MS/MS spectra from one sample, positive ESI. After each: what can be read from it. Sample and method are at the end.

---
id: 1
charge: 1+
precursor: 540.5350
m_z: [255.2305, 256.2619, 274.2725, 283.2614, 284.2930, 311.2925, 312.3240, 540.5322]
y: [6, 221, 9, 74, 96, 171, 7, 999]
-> The ion is C34H70NO3+. Estimated probability 0.99. RT = 10.8 min Collision energy 27.
Peaks:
  m/z 540.5322 C34H70NO3+ precursor
  m/z 311.2925 C20H39O2+
  m/z 284.2930 C18H38NO+
  m/z 283.2614 C18H35O2+
  m/z 256.2619 C16H34NO+

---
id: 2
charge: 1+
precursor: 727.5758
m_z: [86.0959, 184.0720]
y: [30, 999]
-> Likely formula C41H79N2O6P ([M+H]+, ion C41H80N2O6P+). Likely class: Sphingolipids. Estimated probability 0.98. RT = 10.8 min Collision energy 27.
Peaks:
  m/z 184.0720 C5H15NO4P+

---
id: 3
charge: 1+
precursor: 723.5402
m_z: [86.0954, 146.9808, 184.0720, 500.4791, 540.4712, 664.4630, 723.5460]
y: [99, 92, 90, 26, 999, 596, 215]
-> Lipid SM 34:2;O2 (C39H77N2O6P, [M+Na]+); chains and positions are not fixed. Estimated probability 0.98. RT = 10.8 min Collision energy 27.
Peaks:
  m/z 664.4630 C36H68NNaO6P+
  m/z 146.9808 C2H5NaO4P+
  m/z 86.0954 C5H12N+

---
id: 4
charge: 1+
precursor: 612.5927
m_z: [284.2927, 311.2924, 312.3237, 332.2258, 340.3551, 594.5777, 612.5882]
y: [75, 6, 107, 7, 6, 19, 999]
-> The ion is C38H78NO4+. Estimated probability 0.99. RT = 10.8 min Collision energy 27.
Peaks:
  m/z 612.5882 C38H78NO4+ precursor
  m/z 594.5777 C38H76NO3+
  m/z 340.3551 C22H46NO+
  m/z 312.3237 C20H42NO+
  m/z 311.2924 C20H39O2+
  m/z 284.2927 C18H38NO+

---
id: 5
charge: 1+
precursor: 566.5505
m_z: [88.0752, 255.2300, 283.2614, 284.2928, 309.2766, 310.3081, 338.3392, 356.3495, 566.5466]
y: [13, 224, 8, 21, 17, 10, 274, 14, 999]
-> Best ion formula, uncertain: C36H72NO3+. Estimated probability 0.78. RT = 10.9 min Collision energy 27.
Peaks:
  m/z 566.5466 C36H72NO3+ precursor
  m/z 356.3495 C22H46NO2+
  m/z 338.3392 C22H44NO+
  m/z 309.2766 C20H37O2+
  m/z 284.2928 C18H38NO+
  m/z 255.2300 C16H31O2+
  m/z 88.0752 C4H10NO+

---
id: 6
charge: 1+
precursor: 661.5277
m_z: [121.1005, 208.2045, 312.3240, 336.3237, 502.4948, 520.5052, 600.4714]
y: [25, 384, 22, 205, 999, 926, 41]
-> C36H73N2O6P, [M+H]+: PE-Cer 14:1;O2/20:0 or an isomer (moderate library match). RT = 10.9 min Collision energy 27.
Peaks:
  m/z 600.4714 C34H67NO5P+
  m/z 520.5052 C34H66NO2+
  m/z 502.4948 C34H64NO+
  m/z 121.1005 C9H13+

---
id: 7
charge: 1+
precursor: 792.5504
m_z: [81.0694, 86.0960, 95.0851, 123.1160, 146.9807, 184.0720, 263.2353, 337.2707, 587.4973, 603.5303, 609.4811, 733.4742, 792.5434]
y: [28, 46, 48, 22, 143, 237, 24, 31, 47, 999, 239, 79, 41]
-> Likely formula C43H80NO8P ([M+Na]+, ion C43H80NNaO8P+). Estimated probability 0.93. RT = 10.9 min Collision energy 27.
Peaks:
  m/z 792.5434 C43H80NNaO8P+ precursor
  m/z 733.4742 C40H71NaO8P+
  m/z 146.9807 C2H5NaO4P+
  m/z 95.0851 C7H11+
  m/z 86.0960 C5H12N+

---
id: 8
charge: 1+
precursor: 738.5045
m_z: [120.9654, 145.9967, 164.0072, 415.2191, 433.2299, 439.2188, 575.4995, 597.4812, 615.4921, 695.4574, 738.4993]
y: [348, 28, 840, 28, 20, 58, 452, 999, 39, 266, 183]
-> Likely formula C39H74NO8P ([M+Na]+, ion C39H74NNaO8P+). Likely class: Glycerophospholipids. Estimated probability 0.94. RT = 10.9 min Collision energy 27.
Peaks:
  m/z 738.4993 C39H74NNaO8P+ precursor
  m/z 695.4574 C37H69NaO8P+
  m/z 597.4812 C37H66NaO4+
  m/z 439.2188 C21H37NaO6P+
  m/z 164.0072 C2H8NNaO4P+

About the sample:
Organism or sample type: Helicoverpa armigera
Acquired on: Thermo Fusion Tribrid Orbitrap
Study design: Helicoverpa armigera larvae were fed an artificial diet with or without a recombinant Capsicum annuum protease inhibitor (rCanPI-7). Whole larvae were sampled at early, mid and late response times for lipidomics to study metabolic and lipid adaptation to dietary protease inhibitor stress.
Time: late response (48 h)
Method: positive mode
Medium: artificial diet
Material: whole larvae
Treatment: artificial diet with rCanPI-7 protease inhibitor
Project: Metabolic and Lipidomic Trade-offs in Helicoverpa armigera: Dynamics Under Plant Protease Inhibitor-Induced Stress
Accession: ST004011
